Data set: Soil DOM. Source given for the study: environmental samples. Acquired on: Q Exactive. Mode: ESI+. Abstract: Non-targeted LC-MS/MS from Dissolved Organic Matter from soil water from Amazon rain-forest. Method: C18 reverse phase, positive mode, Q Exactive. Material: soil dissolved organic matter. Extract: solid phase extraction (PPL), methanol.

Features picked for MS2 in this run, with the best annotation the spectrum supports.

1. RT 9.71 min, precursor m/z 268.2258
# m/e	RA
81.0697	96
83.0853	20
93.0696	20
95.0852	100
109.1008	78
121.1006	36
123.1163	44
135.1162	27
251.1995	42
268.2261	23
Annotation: Composition C16H30NO2+; not identified further.
Fragment ions: 81.0697 C6H9+ (C10H21NO2 lost); 83.0853 C6H11+ (C10H19NO2 lost); 93.0696 C7H9+ (C9H21NO2 lost); 95.0852 C7H11+ (C9H19NO2 lost); 109.1008 C8H13+ (C8H17NO2 lost); 121.1006 C9H13+ (C7H17NO2 lost); 123.1163 C9H15+ (C7H15NO2 lost); 135.1162 C10H15+ (C6H15NO2 lost); 251.1995 C16H27O2+ (NH3 lost); 268.2261 precursor

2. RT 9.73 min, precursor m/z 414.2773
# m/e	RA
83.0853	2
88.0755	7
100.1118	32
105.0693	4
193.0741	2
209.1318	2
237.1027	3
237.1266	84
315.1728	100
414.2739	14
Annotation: Ion C29H36NO+, likely [M+H]+ of C29H35NO; structure open. Likely class: Benzene and substituted derivatives.
Fragment ions: 88.0755 C4H10NO+; 100.1118 C6H14N+; 237.1266 C17H17O+ (C12H19N lost); 315.1728 C23H23O+ (C6H13N lost); 414.2739 precursor

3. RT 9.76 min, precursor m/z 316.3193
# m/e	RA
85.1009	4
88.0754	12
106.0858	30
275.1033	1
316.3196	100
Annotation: Composition C19H42NO2+; not identified further.
Fragment ions: 85.1009 C6H13+; 316.3196 precursor

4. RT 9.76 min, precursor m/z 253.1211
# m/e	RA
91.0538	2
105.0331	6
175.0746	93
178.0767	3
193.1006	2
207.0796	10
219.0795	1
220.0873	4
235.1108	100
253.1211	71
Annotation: Composition C17H17O2+; not identified further.
Fragment ions: 105.0331 C7H5O+ (C10H12O lost); 175.0746 C11H11O2+ (C6H6 lost); 207.0796 C15H11O+ (C2H6O lost); 235.1108 C17H15O+ (H2O lost); 253.1211 precursor

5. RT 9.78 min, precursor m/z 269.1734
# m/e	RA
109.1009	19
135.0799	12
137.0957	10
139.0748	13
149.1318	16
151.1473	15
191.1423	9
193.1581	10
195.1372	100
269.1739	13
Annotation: Composition C15H25O4+; not identified further.
Fragment ions: 109.1009 C8H13+ (C7H12O4 lost); 135.0799 C9H11O+ (C6H14O3 lost); 137.0957 C9H13O+ (C6H12O3 lost); 139.0748 C8H11O2+ (C7H14O2 lost); 149.1318 C11H17+ (C4H8O4 lost); 151.1473 C11H19+ (C4H6O4 lost); 191.1423 C13H19O+ (C2H6O3 lost); 193.1581 C13H21O+ (C2H4O3 lost); 195.1372 C12H19O2+ (C3H6O2 lost); 269.1739 precursor

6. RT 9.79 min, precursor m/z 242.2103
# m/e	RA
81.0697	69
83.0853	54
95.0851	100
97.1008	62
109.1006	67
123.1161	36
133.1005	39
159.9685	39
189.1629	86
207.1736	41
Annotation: Composition C14H28NO2+; not identified further.
Fragment ions: 81.0697 C6H9+ (C8H19NO2 lost); 83.0853 C6H11+ (C8H17NO2 lost); 95.0851 C7H11+ (C7H17NO2 lost); 97.1008 C7H13+ (C7H15NO2 lost); 109.1006 C8H13+ (C6H15NO2 lost); 123.1161 C9H15+ (C5H13NO2 lost); 133.1005 C10H13+ (C4H15NO2 lost); 189.1629 C14H21+ (2 H2O + NH3 lost); 207.1736 C14H23O+ (H2O + NH3 lost)

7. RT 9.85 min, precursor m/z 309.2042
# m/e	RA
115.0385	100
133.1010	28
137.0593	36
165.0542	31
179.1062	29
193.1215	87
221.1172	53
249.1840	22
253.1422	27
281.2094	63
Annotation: Composition C18H29O4+; not identified further.
Fragment ions: 115.0385 C5H7O3+ (C13H22O lost); 133.1010 C10H13+ (C8H16O4 lost); 137.0593 C8H9O2+ (C10H20O2 lost); 165.0542 C9H9O3+ (C9H20O lost); 179.1062 C11H15O2+ (C7H14O2 lost); 193.1215 C12H17O2+ (C6H12O2 lost); 221.1172 C13H17O3+ (C5H12O lost); 249.1840 C16H25O2+ (C2H4O2 lost); 253.1422 C14H21O4+ (C4H8 lost); 281.2094 C17H29O3+ (CO lost)

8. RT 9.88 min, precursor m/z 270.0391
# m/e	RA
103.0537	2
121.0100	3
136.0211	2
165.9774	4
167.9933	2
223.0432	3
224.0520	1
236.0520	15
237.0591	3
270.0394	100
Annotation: Ion C15H12NS2+, likely [M+H]+ of C15H11NS2; structure open. Likely class: Benzothiazoles.
Fragment ions: 103.0537 C8H7+ (C7H5NS2 lost); 121.0100 C7H5S+ (C8H7NS lost); 136.0211 C7H6NS+ (C8H6S lost); 165.9774 C7H4NS2+ (C8H8 lost); 167.9933 C7H6NS2+ (C8H6 lost); 223.0432 C14H9NS+•; 224.0520 C14H10NS+ (CH2S lost); 236.0520 C15H10NS+ (H2S lost); 237.0591 C15H11NS+•; 270.0394 precursor

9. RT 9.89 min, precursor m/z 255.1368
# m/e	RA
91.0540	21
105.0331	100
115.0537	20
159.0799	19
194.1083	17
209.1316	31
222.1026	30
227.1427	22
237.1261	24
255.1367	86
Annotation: Composition C17H19O2+; not identified further.
Fragment ions: 91.0540 C7H7+ (C10H12O2 lost); 105.0331 C7H5O+ (C10H14O lost); 115.0537 C9H7+ (C8H12O2 lost); 159.0799 C11H11O+ (C6H8O lost); 194.1083 C15H14+•; 209.1316 C16H17+ (CH2O2 lost); 222.1026 C16H14O+•; 227.1427 C16H19O+ (CO lost); 237.1261 C17H17O+ (H2O lost); 255.1367 precursor

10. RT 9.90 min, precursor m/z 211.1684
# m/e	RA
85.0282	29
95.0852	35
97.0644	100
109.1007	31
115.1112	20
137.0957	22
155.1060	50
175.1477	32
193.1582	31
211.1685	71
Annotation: Ion C13H23O2+, likely [M+H]+ of C13H22O2; structure open.
Fragment ions: 85.0282 C4H5O2+ (C9H18 lost); 95.0852 C7H11+ (C6H12O2 lost); 97.0644 C6H9O+ (C7H14O lost); 109.1007 C8H13+ (C5H10O2 lost); 115.1112 C7H15O+ (C6H8O lost); 137.0957 C9H13O+ (C4H10O lost); 155.1060 C9H15O2+ (C4H8 lost); 175.1477 C13H19+ (2 H2O lost); 193.1582 C13H21O+ (H2O lost); 211.1685 precursor
Ranked candidates for C13H22O2 [M+H]+: 2-heptyl-6-methyl-2,3-dihydropyran-4-one, CCCCCCCC1CC(=O)C=C(C)O1 0.22; Cepanone, CCCCCCCCC1OC(C)=CC1=O 0.16; not listed 0.62

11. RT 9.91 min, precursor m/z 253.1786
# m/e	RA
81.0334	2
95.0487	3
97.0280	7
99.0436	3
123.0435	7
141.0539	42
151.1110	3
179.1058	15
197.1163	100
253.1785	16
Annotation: Ion C15H25O3+, likely [M+H]+ of C15H24O3; structure open.
Fragment ions: 97.0280 C5H5O2+ (C10H20O lost); 123.0435 C7H7O2+ (C8H18O lost); 141.0539 C7H9O3+ (C8H16 lost); 179.1058 C11H15O2+ (C4H10O lost); 197.1163 C11H17O3+ (C4H8 lost); 253.1785 precursor
Ranked candidates for C15H24O3 [M+H]+: 5,7-ditert-butyl-8-oxabicyclo[3.2.1]octane-3,6-dione, CC(C)(C)C1C(=O)C2(C(C)(C)C)CC(=O)CC1O2 0.09; CC(C)(C)CC(=O)C=CC=CC(=O)OC(C)(C)C (in silico) 0.04; not listed 0.87

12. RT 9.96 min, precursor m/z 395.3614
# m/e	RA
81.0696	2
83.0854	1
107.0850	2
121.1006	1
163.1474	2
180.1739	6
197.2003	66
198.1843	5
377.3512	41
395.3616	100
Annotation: Ion formula probably C24H47N2O2+.
Fragment ions: 180.1739 C12H22N+; 197.2003 C12H25N2+ (C12H22O2 lost); 198.1843 C12H24NO+ (C12H23NO lost); 377.3512 C24H45N2O+ (H2O lost); 395.3616 precursor

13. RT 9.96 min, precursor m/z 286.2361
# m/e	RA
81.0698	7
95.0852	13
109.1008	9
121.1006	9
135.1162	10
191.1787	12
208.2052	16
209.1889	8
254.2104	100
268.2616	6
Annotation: Ion C16H32NO3+, likely [M+H]+ of C16H31NO3; structure open.
Fragment ions: 81.0698 C6H9+; 95.0852 C7H11+ (C9H21NO3 lost); 109.1008 C8H13+ (C8H19NO3 lost); 121.1006 C9H13+ (C7H19NO3 lost); 135.1162 C10H15+ (C6H17NO3 lost); 191.1787 C14H23+ (C2H9NO3 lost); 208.2052 C14H26N+ (C2H6O3 lost); 209.1889 C14H25O+ (C2H7NO2 lost); 254.2104 C15H28NO2+ (CH4O lost)

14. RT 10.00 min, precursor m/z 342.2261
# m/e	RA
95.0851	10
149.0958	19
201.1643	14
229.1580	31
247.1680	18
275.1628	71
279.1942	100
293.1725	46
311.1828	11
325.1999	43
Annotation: Composition C18H32NO5+; not identified further.
Fragment ions: 95.0851 C7H11+; 149.0958 C10H13O+ (C8H19NO4 lost); 229.1580 C16H21O+ (C2H11NO4 lost); 247.1680 C16H23O2+ (C2H9NO3 lost); 275.1628 C17H23O3+ (CH9NO2 lost); 279.1942 C17H27O3+ (CH5NO2 lost); 293.1725 C17H25O4+ (CH7NO lost); 311.1828 C17H27O5+ (CH5N lost); 325.1999 C18H29O5+ (NH3 lost)

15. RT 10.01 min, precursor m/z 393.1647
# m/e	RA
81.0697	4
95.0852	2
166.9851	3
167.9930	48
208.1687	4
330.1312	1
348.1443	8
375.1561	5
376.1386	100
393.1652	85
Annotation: Ion C20H29N2O2S2+, likely [M+H]+ of C20H28N2O2S2; structure open. Likely class: Benzothiazoles.
Fragment ions: 81.0697 C6H9+; 167.9930 C7H6NS2+; 348.1443 C19H26NOS2+ (CH3NO lost); 376.1386 C20H26NO2S2+ (NH3 lost); 393.1652 precursor

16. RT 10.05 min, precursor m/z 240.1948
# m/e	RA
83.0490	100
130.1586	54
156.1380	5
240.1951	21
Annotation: Composition C14H26NO2+; not identified further.
Fragment ions: 83.0490 C5H7O+ (C9H19NO lost); 130.1586 C8H20N+ (C6H6O2 lost); 156.1380 C9H18NO+ (C5H8O lost); 240.1951 precursor
Ranked candidates for C14H25NO2 [M+H]+: [5-[(octylamino)methyl]furan-2-yl]methanol, CCCCCCCCNCc1ccc(CO)o1 0.43; [5-[(dibutylamino)methyl]furan-2-yl]methanol, CCCCN(CCCC)Cc1ccc(CO)o1 0.10; not listed 0.47

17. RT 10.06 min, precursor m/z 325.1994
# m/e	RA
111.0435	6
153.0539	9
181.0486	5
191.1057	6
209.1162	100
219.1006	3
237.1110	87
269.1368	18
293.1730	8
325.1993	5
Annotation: Ion formula probably C18H29O5+.
Fragment ions: 111.0435 C6H7O2+; 153.0539 C8H9O3+ (C10H20O2 lost); 181.0486 C9H9O4+ (C9H20O lost); 191.1057 C12H15O2+ (C6H14O3 lost); 209.1162 C12H17O3+ (C6H12O2 lost); 237.1110 C13H17O4+ (C5H12O lost); 269.1368 C14H21O5+ (C4H8 lost); 293.1730 C17H25O4+ (CH4O lost); 325.1993 precursor

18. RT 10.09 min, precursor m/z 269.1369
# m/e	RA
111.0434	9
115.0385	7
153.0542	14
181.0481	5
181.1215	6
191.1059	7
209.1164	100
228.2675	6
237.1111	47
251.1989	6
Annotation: Composition C14H21O5+; not identified further.
Fragment ions: 111.0434 C6H7O2+ (C8H14O3 lost); 115.0385 C5H7O3+ (C9H14O2 lost); 153.0542 C8H9O3+ (C6H12O2 lost); 181.0481 C9H9O4+ (C5H12O lost); 181.1215 C11H17O2+ (C3H4O3 lost); 191.1059 C12H15O2+ (C2H6O3 lost); 209.1164 C12H17O3+ (C2H4O2 lost); 237.1111 C13H17O4+ (CH4O lost)

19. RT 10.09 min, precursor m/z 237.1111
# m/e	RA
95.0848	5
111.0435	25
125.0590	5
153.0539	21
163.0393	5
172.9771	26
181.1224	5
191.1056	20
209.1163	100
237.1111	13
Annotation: Composition C13H17O4+; not identified further.
Fragment ions: 95.0848 C7H11+ (C6H6O4 lost); 111.0435 C6H7O2+ (C7H10O2 lost); 125.0590 C7H9O2+ (C6H8O2 lost); 153.0539 C8H9O3+ (C5H8O lost); 163.0393 C9H7O3+ (C4H10O lost); 181.1224 C11H17O2+ (C2O2 lost); 191.1056 C12H15O2+ (CH2O2 lost); 209.1163 C12H17O3+ (CO lost); 237.1111 precursor

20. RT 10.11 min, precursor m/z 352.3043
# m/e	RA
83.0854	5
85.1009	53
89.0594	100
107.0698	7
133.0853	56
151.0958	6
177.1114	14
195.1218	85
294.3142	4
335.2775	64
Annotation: Ion C18H42NO5+, likely [M+NH4]+ of C18H38O5; structure open. Likely class: Organooxygen compounds.
Fragment ions: 83.0854 C6H11+; 85.1009 C6H13+; 107.0698 C4H11O3+; 151.0958 C6H15O4+; 195.1218 C8H19O5+ (C10H23N lost); 335.2775 C18H39O5+ (NH3 lost)
Ranked candidates for C18H38O5 [M+NH4]+: 2-[2-[2-(2-decoxyethoxy)ethoxy]ethoxy]ethanol, CCCCCCCCCCOCCOCCOCCOCCO 0.37; 2-[2-[2-[2-(8-methylnonoxy)ethoxy]ethoxy]ethoxy]ethanol, CC(C)CCCCCCCOCCOCCOCCOCCO 0.05; not listed 0.58

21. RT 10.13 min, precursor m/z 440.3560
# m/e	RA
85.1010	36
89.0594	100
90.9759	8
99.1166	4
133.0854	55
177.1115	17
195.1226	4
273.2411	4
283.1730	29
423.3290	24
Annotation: Ion C22H50NO7+, likely [M+NH4]+ of C22H46O7; structure open.
Fragment ions: 85.1010 C6H13+; 89.0594 C4H9O2+; 99.1166 C7H15+; 133.0854 C6H13O3+; 177.1115 C8H17O4+; 195.1226 C8H19O5+; 283.1730 C12H27O7+ (C10H23N lost); 423.3290 C22H47O7+ (NH3 lost)
Ranked candidates for C22H46O7 [M+NH4]+: CCCCCCCCCCOCCOCCOCCOCCOCCOCCO 0.45; CC(C)CCCCCCCOCCOCCOCCOCCOCCOCCO 0.06; not listed 0.49

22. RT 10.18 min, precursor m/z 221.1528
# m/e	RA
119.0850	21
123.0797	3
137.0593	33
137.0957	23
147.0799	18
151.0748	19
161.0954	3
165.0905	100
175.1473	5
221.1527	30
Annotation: Composition C14H21O2+; not identified further.
Fragment ions: 119.0850 C9H11+ (C5H10O2 lost); 137.0593 C8H9O2+ (C6H12 lost); 137.0957 C9H13O+ (C5H8O lost); 147.0799 C10H11O+ (C4H10O lost); 151.0748 C9H11O2+ (C5H10 lost); 165.0905 C10H13O2+ (C4H8 lost); 175.1473 C13H19+ (CH2O2 lost); 221.1527 precursor

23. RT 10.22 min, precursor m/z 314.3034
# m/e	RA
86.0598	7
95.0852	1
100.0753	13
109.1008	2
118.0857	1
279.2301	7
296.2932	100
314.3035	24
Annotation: Ion C19H40NO2+, likely [M+H]+ of C19H39NO2; structure open.
Fragment ions: 86.0598 C4H8NO+; 100.0753 C5H10NO+; 296.2932 C19H38NO+ (H2O lost); 314.3035 precursor

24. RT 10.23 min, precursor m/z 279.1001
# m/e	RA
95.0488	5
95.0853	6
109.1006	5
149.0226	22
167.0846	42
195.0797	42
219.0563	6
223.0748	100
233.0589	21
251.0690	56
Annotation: Composition C18H15O3+; not identified further.
Fragment ions: 95.0488 C6H7O+ (C12H8O2 lost); 149.0226 C8H5O3+ (C10H10 lost); 167.0846 C13H11+ (C5H4O3 lost); 195.0797 C14H11O+ (C4H4O2 lost); 223.0748 C15H11O2+ (C3H4O lost); 233.0589 C16H9O2+ (C2H6O lost); 251.0690 C16H11O3+ (C2H4 lost)

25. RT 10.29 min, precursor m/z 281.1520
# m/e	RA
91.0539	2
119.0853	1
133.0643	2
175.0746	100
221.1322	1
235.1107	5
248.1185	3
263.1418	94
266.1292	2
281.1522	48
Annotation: Ion C19H21O2+, likely [M+H]+ of C19H20O2; structure open.
Fragment ions: 175.0746 C11H11O2+ (C8H10 lost); 235.1107 C17H15O+ (C2H6O lost); 263.1418 C19H19O+ (H2O lost); 281.1522 precursor

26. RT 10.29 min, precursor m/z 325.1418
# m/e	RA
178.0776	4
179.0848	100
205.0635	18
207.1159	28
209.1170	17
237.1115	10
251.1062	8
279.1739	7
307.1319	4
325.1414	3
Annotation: Composition C20H21O4+; not identified further.
Fragment ions: 179.0848 C14H11+ (C6H10O4 lost); 205.0635 C15H9O+ (C5H12O3 lost); 207.1159 C16H15+ (C4H6O4 lost); 209.1170 C12H17O3+ (C8H4O lost); 237.1115 C13H17O4+ (C7H4 lost); 251.1062 C17H15O2+ (C3H6O2 lost); 325.1414 precursor

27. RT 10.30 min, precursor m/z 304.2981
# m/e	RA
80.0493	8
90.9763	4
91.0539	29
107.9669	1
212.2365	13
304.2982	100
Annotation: [M]+ of C21H38N: Benzododecinium, CCCCCCCCCCCC[N+](C)(C)Cc1ccccc1, or an isomer much like it. Likely class: Benzene and substituted derivatives.
Fragment ions: 80.0493 C5H6N+; 91.0539 C7H7+; 212.2365 C14H30N+ (C7H8 lost); 304.2982 precursor
Ranked candidates for C21H38N [M]+: Benzododecinium, CCCCCCCCCCCC[N+](C)(C)Cc1ccccc1 0.96; not listed 0.04

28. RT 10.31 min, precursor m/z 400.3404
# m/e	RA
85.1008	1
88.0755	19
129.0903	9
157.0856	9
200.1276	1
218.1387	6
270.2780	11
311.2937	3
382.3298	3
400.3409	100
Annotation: Composition C23H46NO4+; not identified further.
Fragment ions: 85.1008 C6H13+; 88.0755 C4H10NO+; 129.0903 C7H13O2+; 157.0856 C8H13O3+; 200.1276 C10H18NO3+; 218.1387 C10H20NO4+ (C13H26 lost); 270.2780 C17H36NO+ (C6H10O3 lost); 311.2937 C20H39O2+ (C3H7NO2 lost); 382.3298 C23H44NO3+ (H2O lost); 400.3409 precursor

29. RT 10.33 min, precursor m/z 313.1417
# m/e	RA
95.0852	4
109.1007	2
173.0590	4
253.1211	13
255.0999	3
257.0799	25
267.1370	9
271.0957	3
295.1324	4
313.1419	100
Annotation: Composition C19H21O4+; not identified further.
Fragment ions: 95.0852 C7H11+; 109.1007 C8H13+; 173.0590 C11H9O2+ (C8H12O2 lost); 253.1211 C17H17O2+ (C2H4O2 lost); 255.0999 C16H15O3+ (C3H6O lost); 257.0799 C15H13O4+ (C4H8 lost); 267.1370 C18H19O2+ (CH2O2 lost); 271.0957 C16H15O4+ (C3H6 lost); 295.1324 C19H19O3+ (H2O lost); 313.1419 precursor

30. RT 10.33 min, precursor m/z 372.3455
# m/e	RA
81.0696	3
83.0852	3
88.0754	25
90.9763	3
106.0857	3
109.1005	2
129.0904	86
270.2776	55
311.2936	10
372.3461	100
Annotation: Ion formula probably C22H46NO3+.
Fragment ions: 88.0754 C4H10NO+; 129.0904 C7H13O2+; 270.2776 C17H36NO+ (C5H10O2 lost); 311.2936 C20H39O2+ (C2H7NO lost); 372.3461 precursor
